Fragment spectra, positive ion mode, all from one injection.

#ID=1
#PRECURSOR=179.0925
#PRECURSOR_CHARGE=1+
  68.0496, 3%
  69.0451, 2%
  81.0449, 2%
  95.0604, 22% (C5H7N2+)
  96.0554, 3%
  105.0334, 100%
  110.0721, 3%
  120.0556, 4%
  122.0714, 5% (C6H8N3+)
  136.0868, 3%
  137.0821, 73% (C6H9N4+)
  138.0662, 2%
  162.1028, 2%
  179.0926, 9% (C8H11N4O+ precursor)
Call: Ion formula probably C8H11N4O+. Confidence 0.82. Observed at 605 s.

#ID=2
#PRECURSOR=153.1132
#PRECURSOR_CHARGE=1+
  83.0603, 15% (C4H7N2+)
  88.0043, 39%
  89.0016, 15%
  95.0604, 39% (C5H7N2+)
  97.0095, 20%
  98.0075, 33%
  110.0712, 79% (C5H8N3+)
  111.0667, 17% (C4H7N4+)
  111.0791, 76%
  111.0917, 50% (C6H11N2+)
  112.0872, 100% (C5H10N3+)
  136.0397, 22%
  136.0867, 34% (C7H10N3+)
  153.1136, 44% (C7H13N4+ precursor)
Call: Ion formula C7H13N4+; adduct and structure open. Confidence 0.99. Observed at 618 s.

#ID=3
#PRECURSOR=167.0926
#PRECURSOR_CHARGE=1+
  59.0608, 3%
  83.0606, 8% (C4H7N2+)
  107.0605, 3%
  108.0806, 2%
  120.0807, 2%
  122.0712, 4%
  123.0744, 13%
  124.0869, 60% (C6H10N3+)
  125.0822, 100% (C5H9N4+)
  125.1075, 2%
  126.0851, 2%
  126.1029, 3%
  148.0870, 2%
  167.0910, 11% (C7H11N4O+ precursor)
Call: Ion formula C7H11N4O+; adduct and structure open. Confidence 0.97. Observed at 652 s.

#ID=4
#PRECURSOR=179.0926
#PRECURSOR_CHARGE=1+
  95.0603, 18% (C5H7N2+)
  96.0555, 2%
  97.0759, 2%
  105.0334, 100%
  110.0710, 4%
  120.0556, 2%
  122.0714, 3%
  136.0869, 4%
  137.0820, 63% (C6H9N4+)
  161.0821, 3%
  162.9812, 2%
  163.0981, 2%
  179.0924, 11% (C8H11N4O+ precursor)
Call: Ion formula probably C8H11N4O+. Confidence 0.82. Observed at 697 s.

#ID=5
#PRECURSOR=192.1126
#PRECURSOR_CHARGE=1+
  83.0605, 6% (C4H7N2+)
  105.0698, 7% (C8H9+)
  109.0760, 9% (C6H9N2+)
  133.0754, 8% (C8H9N2+)
  133.9619, 6%
  146.0967, 32%
  149.0823, 32%
  150.1028, 38% (C8H12N3+)
  151.0985, 20% (C9H13NO+•)
  151.1100, 9% (C8H13N3+•)
  152.1071, 6%
  174.1026, 8% (C10H12N3+)
  175.0861, 10% (C10H11N2O+)
  192.1117, 100% (C10H14N3O+ precursor)
Call: Ion formula C10H14N3O+; adduct and structure open. Confidence 0.93. Observed at 703 s.

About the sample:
Organism or sample type: Homo sapiens
Instrument: Q Exactive
Preparation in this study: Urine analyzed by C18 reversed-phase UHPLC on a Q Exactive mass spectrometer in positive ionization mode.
Clinical group: healthy
Material: urine
Method: C18 RP-UHPLC positive mode, Q Exactive
Project: SEED Grants - - Urine
Keywords: GNPS, Urine, SEED Grants, Metabolomics
Repository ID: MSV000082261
